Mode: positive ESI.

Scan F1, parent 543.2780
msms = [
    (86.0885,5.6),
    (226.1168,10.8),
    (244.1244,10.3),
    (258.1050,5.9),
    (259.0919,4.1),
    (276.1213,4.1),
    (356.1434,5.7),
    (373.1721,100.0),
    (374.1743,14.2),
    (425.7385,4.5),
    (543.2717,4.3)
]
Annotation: Ion C23H39N6O9+, likely [M+H]+ of C23H38N6O9; structure open. Eluted at 120 s.
Structure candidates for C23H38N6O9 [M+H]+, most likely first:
- CCC(C)C(NC(=O)CN)C(=O)N1CCCC1C(=O)NC(CCC(N)=O)C(=O)NC(CCC(=O)O)C(=O)O (in silico) 12%
- CC(C)CC(NC(=O)CN)C(=O)N1CCCC1C(=O)NC(CCC(N)=O)C(=O)NC(CCC(=O)O)C(=O)O (in silico) 9%
- not listed 79%
Peak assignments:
- 244.1244 C5H18N5O6+
- 276.1213 C15H18NO4+
- 356.1434 C15H22N3O7+
- 543.2717 C23H39N6O9+ (precursor)

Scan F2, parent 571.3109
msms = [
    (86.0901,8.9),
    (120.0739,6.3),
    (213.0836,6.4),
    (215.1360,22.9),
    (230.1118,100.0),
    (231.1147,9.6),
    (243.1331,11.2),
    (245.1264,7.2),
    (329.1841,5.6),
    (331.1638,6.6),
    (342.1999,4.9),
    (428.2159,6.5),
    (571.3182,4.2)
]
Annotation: Ion C25H43N6O9+, likely [M+H]+ of C25H42N6O9; structure open. Class: Polypeptides. Eluted at 136 s.
Structure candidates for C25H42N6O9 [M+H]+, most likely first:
- CCC(C)C(NC(=O)C(N)CCC(=O)O)C(=O)NC(C(=O)N1CCCC1C(=O)NC(CC(N)=O)C(=O)O)C(C)C 49%
- not listed 51%
Peak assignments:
- 230.1118 C9H16N3O4+
- 329.1841 C19H25N2O3+
- 331.1638 C18H23N2O4+

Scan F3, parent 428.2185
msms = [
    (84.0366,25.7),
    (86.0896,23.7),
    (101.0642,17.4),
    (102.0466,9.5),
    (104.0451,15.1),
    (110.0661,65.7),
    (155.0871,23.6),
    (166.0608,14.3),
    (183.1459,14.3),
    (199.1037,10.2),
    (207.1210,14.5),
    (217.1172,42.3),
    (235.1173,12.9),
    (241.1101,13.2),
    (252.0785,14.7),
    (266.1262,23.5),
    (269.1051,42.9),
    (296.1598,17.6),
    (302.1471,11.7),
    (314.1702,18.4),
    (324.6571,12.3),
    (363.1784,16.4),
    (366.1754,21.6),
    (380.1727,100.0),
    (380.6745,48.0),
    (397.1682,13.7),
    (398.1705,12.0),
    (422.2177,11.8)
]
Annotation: The ion is C23H30N3O5+. May be an in-source fragment. Eluted at 137 s.
Peak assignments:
- 166.0608 C7H8N3O2+
- 207.1210 C9H19O5+
- 217.1172 C9H17N2O4+
- 241.1101 C15H15NO2+•
- 252.0785 C16H12O3+•
- 266.1262 C16H16N3O+
- 269.1051 C16H15NO3+•
- 296.1598 C14H22N3O4+
- 302.1471 C16H20N3O3+
- 314.1702 C14H24N3O5+
- 363.1784 C18H25N3O5+•
- 380.1727 C22H24N2O4+•
- 398.1705 C21H24N3O5+

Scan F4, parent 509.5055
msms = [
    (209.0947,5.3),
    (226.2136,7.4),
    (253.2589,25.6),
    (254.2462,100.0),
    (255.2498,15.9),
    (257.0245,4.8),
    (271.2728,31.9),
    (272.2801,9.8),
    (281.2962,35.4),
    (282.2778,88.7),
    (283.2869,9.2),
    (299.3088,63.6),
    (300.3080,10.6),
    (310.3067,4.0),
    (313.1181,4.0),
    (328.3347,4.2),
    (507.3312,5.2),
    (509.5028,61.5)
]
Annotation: Ion C32H65N2O2+, likely [M+H]+ of C32H64N2O2; structure open. Class: Fatty Acyls. Eluted at 559 s.
Structure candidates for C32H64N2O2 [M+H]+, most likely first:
- N-[2-(tetradecanoylamino)ethyl]hexadecanamide, CCCCCCCCCCCCCCCC(=O)NCCNC(=O)CCCCCCCCCCCCC 50%
- not listed 50%
Peak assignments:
- 254.2462 C16H32NO+
- 271.2728 C16H35N2O+
- 281.2962 C18H37N2+
- 282.2778 C18H36NO+
- 509.5028 C32H65N2O2+ (precursor)

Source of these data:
Study organism: Homo sapiens
Mass spectrometer: maXis
Study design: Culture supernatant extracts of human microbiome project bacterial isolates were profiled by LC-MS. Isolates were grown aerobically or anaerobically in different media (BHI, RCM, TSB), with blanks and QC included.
Material: culture supernatant
Setting: aerobic
Medium: tryptic soy broth
Strain: Lactobacillus jensenii JV-V16
Method: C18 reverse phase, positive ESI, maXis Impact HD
Extract: SPE, 100% methanol elution
Data set: HMP cultures full set
Tags: bacteria, cultures, gut
MassIVE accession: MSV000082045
